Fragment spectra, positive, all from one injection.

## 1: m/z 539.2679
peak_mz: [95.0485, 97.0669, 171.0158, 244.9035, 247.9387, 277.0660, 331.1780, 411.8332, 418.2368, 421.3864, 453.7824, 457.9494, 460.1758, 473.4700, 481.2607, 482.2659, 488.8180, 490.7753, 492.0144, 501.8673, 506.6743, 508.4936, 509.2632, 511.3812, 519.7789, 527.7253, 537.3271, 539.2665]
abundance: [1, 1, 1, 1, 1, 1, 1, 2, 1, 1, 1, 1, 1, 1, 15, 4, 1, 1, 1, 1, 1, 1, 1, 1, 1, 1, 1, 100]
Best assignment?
No annotation. RT = 78 s

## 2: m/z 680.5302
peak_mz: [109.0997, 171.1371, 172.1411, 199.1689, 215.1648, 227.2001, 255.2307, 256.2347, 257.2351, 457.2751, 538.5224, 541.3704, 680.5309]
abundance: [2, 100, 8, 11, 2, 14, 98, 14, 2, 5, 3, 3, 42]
assignment: [null, "C10H19O2+", null, "C12H23O2+", null, "C14H27O2+", "C16H31O2+", null, null, null, null, null, "precursor"]
What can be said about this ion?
Ion C36H74NO10+, likely [M+NH4]+ of C36H70O10; structure open. RT = 424 s.
Structure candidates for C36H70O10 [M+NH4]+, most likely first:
- CCCCCCCCCCCCCC(=O)OCCOCCOCCOCCOCCOCCOCCOC(=O)CCCCCCC (in silico), p=0.20
- something else, p=0.80

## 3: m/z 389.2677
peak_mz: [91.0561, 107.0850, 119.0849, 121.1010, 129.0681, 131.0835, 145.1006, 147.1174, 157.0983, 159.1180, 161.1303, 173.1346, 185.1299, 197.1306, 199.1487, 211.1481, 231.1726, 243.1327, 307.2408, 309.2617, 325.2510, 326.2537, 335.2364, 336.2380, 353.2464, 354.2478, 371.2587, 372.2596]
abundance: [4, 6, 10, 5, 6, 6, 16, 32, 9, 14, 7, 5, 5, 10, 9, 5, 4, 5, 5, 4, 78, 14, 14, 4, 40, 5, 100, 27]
assignment: [null, "C8H11+", "C9H11+", "C9H13+", null, null, "C11H13+", "C11H15+", null, null, null, null, null, null, "C15H19+", "C16H19+", "C16H23O+", null, "C23H31+ (CH6O4 lost)", null, "C23H33O+ (CH2O2 + H2O lost)", null, "C24H31O+ (3 H2O lost)", null, "C24H33O2+ (2 H2O lost)", null, "C24H35O3+ (H2O lost)", null]
What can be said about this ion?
Ion C24H37O4+, likely [M+H]+ of C24H36O4; structure open. Likely class: Steroids and steroid derivatives. RT = 218 s.
Structure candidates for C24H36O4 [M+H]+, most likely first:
- 3,12-Diketocholanic acid, CC(CCC(=O)O)C1CCC2C3CCC4CC(=O)CCC4(C)C3CC(=O)C12C, p=0.48
- 7,12-Dioxo-5beta-cholan-24-oic acid, CC(CCC(=O)O)C1CCC2C3C(=O)CC4CCCCC4(C)C3CC(=O)C12C, p=0.04
- CC(CCC(=O)O)C1CCC2C3CCC4CCCC(=O)C4(C)C3CC(=O)C12C, p=0.04
- 3,7-Diketocholanic acid, CC(CCC(=O)O)C1CCC2C3C(=O)CC4CC(=O)CCC4(C)C3CCC12C, p=0.03
- something else, p=0.41

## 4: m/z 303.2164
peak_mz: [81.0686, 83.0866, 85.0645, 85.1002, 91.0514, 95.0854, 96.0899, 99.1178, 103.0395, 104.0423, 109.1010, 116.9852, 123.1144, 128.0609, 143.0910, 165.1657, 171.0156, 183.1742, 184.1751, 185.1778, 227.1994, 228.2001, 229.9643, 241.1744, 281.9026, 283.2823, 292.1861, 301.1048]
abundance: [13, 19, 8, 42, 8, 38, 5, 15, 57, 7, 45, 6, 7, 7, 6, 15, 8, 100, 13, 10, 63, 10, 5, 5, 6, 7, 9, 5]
assignment: [null, null, "C5H9O+", "C6H13+", null, "C7H11+", null, null, "C4H7O3+", null, "C8H13+", null, null, null, null, null, null, "C12H23O+", null, null, "C14H27O2+ (C2H4O3 lost)", null, null, null, null, null, null, null]
Identity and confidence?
Ion C16H31O5+, likely [M+H]+ of C16H30O5; structure open. Likely class: Fatty Acyls. RT = 285 s.
Structure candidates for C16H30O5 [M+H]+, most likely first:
- 2-(2-dodecanoyloxyethoxy)acetic acid, CCCCCCCCCCCC(=O)OCCOCC(=O)O, p=0.18
- something else, p=0.82

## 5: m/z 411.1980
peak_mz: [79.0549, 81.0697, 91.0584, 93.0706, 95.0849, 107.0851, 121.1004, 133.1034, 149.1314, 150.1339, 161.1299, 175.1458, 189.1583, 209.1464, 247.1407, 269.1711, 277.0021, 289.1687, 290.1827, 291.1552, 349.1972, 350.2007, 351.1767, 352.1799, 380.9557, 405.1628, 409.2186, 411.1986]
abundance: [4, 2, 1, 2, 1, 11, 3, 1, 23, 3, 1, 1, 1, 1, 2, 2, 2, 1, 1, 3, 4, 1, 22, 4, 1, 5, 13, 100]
assignment: ["C6H7+", "C6H9+", null, "C7H9+", "C7H11+", "C8H11+", "C9H13+", null, "C11H17+", null, null, null, null, null, null, "C13H26NaO4+", null, null, null, "C15H24NaO4+", "C18H30NaO5+ (CH2O3 lost)", null, "C17H28NaO6+ (C2H4O2 lost)", null, null, null, null, "precursor"]
Identity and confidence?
Ion C19H32NaO8+, likely [M+Na]+ of C19H32O8; structure open. Likely class: Carboxylic acids and derivatives. RT = 212 s

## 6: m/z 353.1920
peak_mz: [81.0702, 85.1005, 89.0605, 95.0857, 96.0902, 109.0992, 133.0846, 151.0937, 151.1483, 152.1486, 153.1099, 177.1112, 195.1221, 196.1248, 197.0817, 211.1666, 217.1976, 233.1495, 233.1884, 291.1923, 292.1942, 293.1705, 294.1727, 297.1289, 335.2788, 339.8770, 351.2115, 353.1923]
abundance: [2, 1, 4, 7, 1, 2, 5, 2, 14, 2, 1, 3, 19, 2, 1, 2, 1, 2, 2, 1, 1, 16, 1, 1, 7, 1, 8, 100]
assignment: ["C6H9+", "C6H13+", null, "C7H11+", null, null, "C6H13O3+", null, "C11H19+", null, null, "C8H17O4+", "C8H19O5+", null, null, "C11H24NaO2+", null, "C13H22NaO2+", null, "C16H28NaO3+ (CH2O3 lost)", null, "C15H26NaO4+ (C2H4O2 lost)", null, "C13H22NaO6+ (C4H8 lost)", null, null, null, "precursor"]
Identity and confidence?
Ion C17H30NaO6+, likely [M+Na]+ of C17H30O6; structure open. RT = 247 s.
Structure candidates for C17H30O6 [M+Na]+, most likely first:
- CCCCCCCCC(OC(C)=O)C(COC(C)=O)OC(C)=O (in silico), p=0.05
- 2,2-bis(acetyloxymethyl)nonyl acetate, CCCCCCCC(COC(C)=O)(COC(C)=O)COC(C)=O, p=0.05
- something else, p=0.90

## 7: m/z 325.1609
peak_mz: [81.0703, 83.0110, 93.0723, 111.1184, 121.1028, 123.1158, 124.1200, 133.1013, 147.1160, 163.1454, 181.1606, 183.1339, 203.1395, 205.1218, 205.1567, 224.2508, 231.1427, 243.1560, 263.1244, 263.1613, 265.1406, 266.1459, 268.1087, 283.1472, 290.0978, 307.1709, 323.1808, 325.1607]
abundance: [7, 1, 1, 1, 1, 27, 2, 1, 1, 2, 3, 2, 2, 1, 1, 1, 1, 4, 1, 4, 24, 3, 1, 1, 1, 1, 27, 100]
assignment: ["C6H9+", "C2H4NaO2+", null, null, null, "C9H15+", null, null, null, null, null, null, "C12H20NaO+", "C13H17O2+", null, null, null, "C11H24NaO4+ (C4H2O2 lost)", null, "C14H24NaO3+ (CH2O3 lost)", "C13H22NaO4+ (C2H4O2 lost)", null, null, null, null, null, null, "precursor"]
What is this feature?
Ion C15H26NaO6+, likely [M+Na]+ of C15H26O6; structure open. RT = 206 s.
Structure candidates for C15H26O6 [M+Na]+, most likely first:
- 2,2-bis(acetyloxymethyl)heptyl acetate, CCCCCC(COC(C)=O)(COC(C)=O)COC(C)=O, p=0.08
- (3,6-diacetyloxy-2,4-dimethylheptyl) acetate, CC(=O)OCC(C)C(OC(C)=O)C(C)CC(C)OC(C)=O, p=0.08
- something else, p=0.84

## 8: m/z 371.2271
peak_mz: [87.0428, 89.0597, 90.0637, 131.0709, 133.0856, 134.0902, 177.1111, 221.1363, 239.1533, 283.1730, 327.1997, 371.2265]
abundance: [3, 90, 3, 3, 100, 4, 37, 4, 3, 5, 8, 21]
assignment: [null, "C4H9O2+", null, null, "C6H13O3+", null, "C8H17O4+", null, null, "C12H27O7+ (C4H8O2 lost)", "C14H31O8+ (C2H4O lost)", "precursor"]
Which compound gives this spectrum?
The ion is C16H35O9+. Likely class: Organooxygen compounds. RT = 32 s

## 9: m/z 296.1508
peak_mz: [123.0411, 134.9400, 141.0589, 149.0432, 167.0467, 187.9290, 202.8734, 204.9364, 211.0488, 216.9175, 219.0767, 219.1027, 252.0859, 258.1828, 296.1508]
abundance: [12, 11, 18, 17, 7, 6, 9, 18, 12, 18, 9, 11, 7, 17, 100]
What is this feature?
Unknown. RT = 107 s

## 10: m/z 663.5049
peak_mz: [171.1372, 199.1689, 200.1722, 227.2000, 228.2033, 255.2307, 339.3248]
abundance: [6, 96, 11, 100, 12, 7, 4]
assignment: ["C10H19O2+", "C12H23O2+", null, "C14H27O2+", null, "C16H31O2+", null]
Identity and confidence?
The ion is C36H71O10+. Another ion of the same compound would help confirm this. RT = 422 s

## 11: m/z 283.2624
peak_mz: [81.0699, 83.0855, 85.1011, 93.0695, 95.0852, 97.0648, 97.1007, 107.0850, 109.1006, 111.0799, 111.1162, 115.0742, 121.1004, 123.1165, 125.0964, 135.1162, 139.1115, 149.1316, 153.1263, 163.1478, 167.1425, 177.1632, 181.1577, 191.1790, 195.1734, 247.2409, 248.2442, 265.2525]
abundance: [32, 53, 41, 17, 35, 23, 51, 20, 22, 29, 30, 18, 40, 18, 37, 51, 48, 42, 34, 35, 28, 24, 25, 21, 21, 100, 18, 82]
assignment: ["C6H9+", "C6H11+", "C6H13+", "C7H9+", "C7H11+", "C6H9O+", "C7H13+", "C8H11+", "C8H13+", "C7H11O+", "C8H15+", "C6H11O2+", "C9H13+", "C9H15+", "C8H13O+", "C10H15+", "C9H15O+", "C11H17+", "C10H17O+", null, "C11H19O+", null, "C12H21O+", null, "C13H23O+ (C5H12O lost)", "C18H31+ (2 H2O lost)", null, "C18H33O+ (H2O lost)"]
Best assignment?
The ion is C18H35O2+. RT = 303 s

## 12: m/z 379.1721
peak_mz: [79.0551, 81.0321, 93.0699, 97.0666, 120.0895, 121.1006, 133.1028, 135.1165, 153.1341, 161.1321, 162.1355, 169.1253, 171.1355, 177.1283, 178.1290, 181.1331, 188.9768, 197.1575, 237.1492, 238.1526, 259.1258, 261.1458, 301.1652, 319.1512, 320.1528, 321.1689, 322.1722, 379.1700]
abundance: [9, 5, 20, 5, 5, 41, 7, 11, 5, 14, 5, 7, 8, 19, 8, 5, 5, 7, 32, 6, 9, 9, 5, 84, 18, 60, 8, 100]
assignment: [null, null, "C7H9+", null, null, "C9H13+", null, "C10H15+", null, "C12H17+", null, null, null, null, null, null, null, null, "C14H21O3+", null, null, "C14H22NaO3+", "C15H25O6+ (C3H3NaO lost)", "C16H24NaO5+ (C2H4O2 lost)", null, "C18H25O5+ (H3NaO2 lost)", null, "precursor"]
What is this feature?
Ion C18H28NaO7+, likely [M+Na]+ of C18H28O7; structure open. Likely class: Carboxylic acids and derivatives. RT = 188 s

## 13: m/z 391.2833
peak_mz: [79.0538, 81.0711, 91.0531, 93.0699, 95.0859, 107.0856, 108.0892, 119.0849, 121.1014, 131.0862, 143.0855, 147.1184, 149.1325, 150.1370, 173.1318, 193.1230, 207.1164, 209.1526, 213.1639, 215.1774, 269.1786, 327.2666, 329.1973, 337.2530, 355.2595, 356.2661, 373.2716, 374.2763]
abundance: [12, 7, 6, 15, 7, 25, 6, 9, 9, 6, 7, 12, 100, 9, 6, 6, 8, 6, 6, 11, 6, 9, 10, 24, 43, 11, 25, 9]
assignment: ["C6H7+", null, "C7H7+", "C7H9+", "C7H11+", "C8H11+", null, "C9H11+", "C9H13+", "C10H11+", "C11H11+", null, "C11H17+", null, "C13H17+", "C12H17O2+", "C16H15+", "C13H21O2+", "C16H21+", null, null, "C23H35O+ (CH2O2 + H2O lost)", null, "C24H33O+ (3 H2O lost)", null, null, "C24H37O3+ (H2O lost)", null]
Identity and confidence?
Ion C24H39O4+, likely [M+H]+ of C24H38O4; structure open. Likely class: Steroids and steroid derivatives. RT = 213 s.
Structure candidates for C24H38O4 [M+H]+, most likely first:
- 12-Ketolithocholic acid, CC(CCC(=O)O)C1CCC2C3CCC4CC(O)CCC4(C)C3CC(=O)C12C, p=0.20
- 3beta-Hydroxy-11-oxo-5beta-cholan-24-oic Acid, CC(CCC(=O)O)C1CCC2C3CCC4CC(O)CCC4(C)C3C(=O)CC12C, p=0.06
- 3a,7k-chenodeoxy-cholic-acid, CC(CCC(=O)O)C1CCC2C3C(=O)CC4CC(O)CCC4(C)C3CCC12C, p=0.06
- 7beta-Hydroxy-12-oxo-5beta-cholan-24-oic Acid, CC(CCC(=O)O)C1CCC2C3C(O)CC4CCCCC4(C)C3CC(=O)C12C, p=0.03
- something else, p=0.65

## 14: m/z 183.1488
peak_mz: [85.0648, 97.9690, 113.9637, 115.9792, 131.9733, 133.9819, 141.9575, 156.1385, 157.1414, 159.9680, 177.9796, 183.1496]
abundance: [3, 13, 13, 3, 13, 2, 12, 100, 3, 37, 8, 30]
assignment: [null, null, null, null, null, null, null, "C9H18NO+ (HCN lost)", null, null, null, "precursor"]
Best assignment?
Ion C10H19N2O+, likely [M+H]+ of C10H18N2O; structure open. RT = 83 s

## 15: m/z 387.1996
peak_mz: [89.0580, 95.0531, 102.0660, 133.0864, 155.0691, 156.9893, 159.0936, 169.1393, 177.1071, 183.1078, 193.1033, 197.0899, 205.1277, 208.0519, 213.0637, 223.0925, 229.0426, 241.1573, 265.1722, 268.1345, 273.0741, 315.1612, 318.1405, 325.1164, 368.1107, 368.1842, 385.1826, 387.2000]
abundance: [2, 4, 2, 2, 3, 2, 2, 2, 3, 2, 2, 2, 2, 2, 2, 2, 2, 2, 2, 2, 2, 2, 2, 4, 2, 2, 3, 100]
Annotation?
Unknown. RT = 159 s

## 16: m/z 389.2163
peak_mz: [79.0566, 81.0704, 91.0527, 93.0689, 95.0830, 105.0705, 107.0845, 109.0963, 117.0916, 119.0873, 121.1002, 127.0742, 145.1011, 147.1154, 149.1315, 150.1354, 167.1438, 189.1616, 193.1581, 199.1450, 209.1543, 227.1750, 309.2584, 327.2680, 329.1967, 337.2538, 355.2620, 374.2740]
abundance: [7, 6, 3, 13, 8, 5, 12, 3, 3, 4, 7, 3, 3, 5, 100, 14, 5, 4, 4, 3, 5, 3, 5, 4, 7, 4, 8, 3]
assignment: [null, "C6H9+", null, "C7H9+", null, "C8H9+", "C8H11+", null, null, null, "C9H13+", null, null, null, "C11H17+", null, null, null, "C13H21O+", null, "C13H21O2+", null, null, null, "C17H29O6+ (C2H4O2 lost)", null, null, null]
What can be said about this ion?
Ion C19H33O8+, likely [M+H]+ of C19H32O8; structure open. Likely class: Carboxylic acids and derivatives. RT = 212 s

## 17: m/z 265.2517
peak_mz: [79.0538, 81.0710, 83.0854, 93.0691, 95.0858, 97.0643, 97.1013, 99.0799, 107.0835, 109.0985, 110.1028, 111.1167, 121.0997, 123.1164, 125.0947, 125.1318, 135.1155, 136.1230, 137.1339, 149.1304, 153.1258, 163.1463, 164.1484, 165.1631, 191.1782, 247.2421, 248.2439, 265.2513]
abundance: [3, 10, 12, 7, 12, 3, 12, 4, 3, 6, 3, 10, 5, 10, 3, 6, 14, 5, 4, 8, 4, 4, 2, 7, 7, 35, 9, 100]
assignment: ["C6H7+", null, "C6H11+", "C7H9+", "C7H11+", "C6H9O+", "C7H13+", "C6H11O+", null, null, null, "C8H15+", null, "C9H15+", null, "C9H17+", "C10H15+", null, null, null, null, null, null, "C12H21+", "C14H23+ (C4H10O lost)", "C18H31+ (H2O lost)", null, "precursor"]
Best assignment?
The ion is C18H33O+. Likely class: Fatty Acyls. RT = 303 s

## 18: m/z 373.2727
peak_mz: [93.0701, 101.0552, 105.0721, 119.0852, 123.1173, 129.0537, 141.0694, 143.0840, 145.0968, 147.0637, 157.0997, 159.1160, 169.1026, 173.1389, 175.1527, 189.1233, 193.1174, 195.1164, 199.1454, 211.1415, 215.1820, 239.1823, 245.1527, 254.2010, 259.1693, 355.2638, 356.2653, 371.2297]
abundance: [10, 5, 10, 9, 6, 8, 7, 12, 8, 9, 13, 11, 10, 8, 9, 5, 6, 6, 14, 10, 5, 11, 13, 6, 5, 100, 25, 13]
assignment: ["C7H9+", null, null, "C9H11+", "C9H15+", "C6H9O3+", "C11H9+", null, null, null, null, "C12H15+", null, null, null, null, null, "C15H15+", null, null, null, null, "C16H21O2+", null, "C17H23O2+", "C24H35O2+ (H2O lost)", null, null]
What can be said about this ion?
The ion is C24H37O3+. RT = 195 s

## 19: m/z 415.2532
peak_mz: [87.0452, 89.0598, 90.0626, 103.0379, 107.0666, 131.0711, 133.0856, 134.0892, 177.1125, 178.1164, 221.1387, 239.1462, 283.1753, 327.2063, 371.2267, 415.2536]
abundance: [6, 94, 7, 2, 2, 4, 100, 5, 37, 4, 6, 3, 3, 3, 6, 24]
assignment: [null, "C4H9O2+", null, null, null, null, "C6H13O3+", null, "C8H17O4+", null, "C10H21O5+", null, null, null, "C16H35O9+ (C2H4O lost)", "precursor"]
Annotation?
The ion is C18H39O10+. Likely class: Organooxygen compounds. RT = 36 s

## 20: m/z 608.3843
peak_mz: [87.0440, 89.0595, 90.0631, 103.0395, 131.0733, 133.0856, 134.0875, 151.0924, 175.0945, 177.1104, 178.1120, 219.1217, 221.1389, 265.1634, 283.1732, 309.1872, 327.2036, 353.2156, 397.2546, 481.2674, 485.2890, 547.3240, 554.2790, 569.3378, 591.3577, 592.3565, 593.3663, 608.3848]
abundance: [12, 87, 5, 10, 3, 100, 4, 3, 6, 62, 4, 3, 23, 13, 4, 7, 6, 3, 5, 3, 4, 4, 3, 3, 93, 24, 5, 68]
assignment: ["C4H7O2+", "C4H9O2+", null, null, null, "C6H13O3+", null, null, null, null, null, "C10H19O5+", "C10H21O5+", "C12H25O6+", null, null, null, null, null, null, null, null, null, null, null, null, null, "precursor"]
What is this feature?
C26H54O14, [M+NH4]+: HO-PEG13-OH or an isomer (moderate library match). OCCOCCOCCOCCOCCOCCOCCOCCOCCOCCOCCOCCOCCO. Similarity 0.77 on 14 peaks. RT = 134 s

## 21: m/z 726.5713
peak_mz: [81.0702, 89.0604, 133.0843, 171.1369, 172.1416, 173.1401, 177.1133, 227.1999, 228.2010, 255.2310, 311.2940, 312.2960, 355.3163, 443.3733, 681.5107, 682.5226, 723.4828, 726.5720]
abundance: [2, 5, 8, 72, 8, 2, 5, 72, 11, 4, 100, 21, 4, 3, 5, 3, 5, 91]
assignment: [null, null, null, "C10H19O2+", null, null, null, "C14H27O2+", null, "C16H31O2+", "C20H39O2+", null, null, null, "C36H73O11+ (C2H7N lost)", null, null, "precursor"]
What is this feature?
Ion C38H80NO11+, likely [M+NH4]+ of C38H76O11; structure open. Likely class: Fatty Acyls. RT = 377 s.
Structure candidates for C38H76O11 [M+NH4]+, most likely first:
- CCCCCCCCCCCCCCCCCC(=O)OCCOCCOCCOCCOCCOCCOCCOCCOCCOCC, p=0.49
- CCCCCCCCCCCCOCCOCCOCCOCCOCCOCCOCCOCCOCCOC(=O)CCCCCCC, p=0.10
- CCCCCCCCC=CCCCCCCCCOCCOCCOCCOCCOCCOCCOCCOCCOCCOCCO, p=0.09
- CCCCCCCCCCCC(=O)OCCOCCOCCOCCOCCOCCOCCOCCOCCOCCCCCCCC, p=0.03
- something else, p=0.29

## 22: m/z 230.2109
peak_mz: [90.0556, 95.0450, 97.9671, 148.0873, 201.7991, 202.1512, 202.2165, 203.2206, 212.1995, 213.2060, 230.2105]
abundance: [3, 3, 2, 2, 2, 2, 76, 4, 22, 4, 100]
assignment: [null, null, null, null, null, null, "C12H28NO+ (CO lost)", null, "C13H26NO+ (H2O lost)", null, "precursor"]
Best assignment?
Ion C13H28NO2+, likely [M+H]+ of C13H27NO2; structure open. RT = 223 s

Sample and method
Organism or sample type: Homo sapiens
Instrument: maXis
Material: feces (swab extract)
Extract: 90% ethanol-water
Dataset: AMG Veg 500 09222016
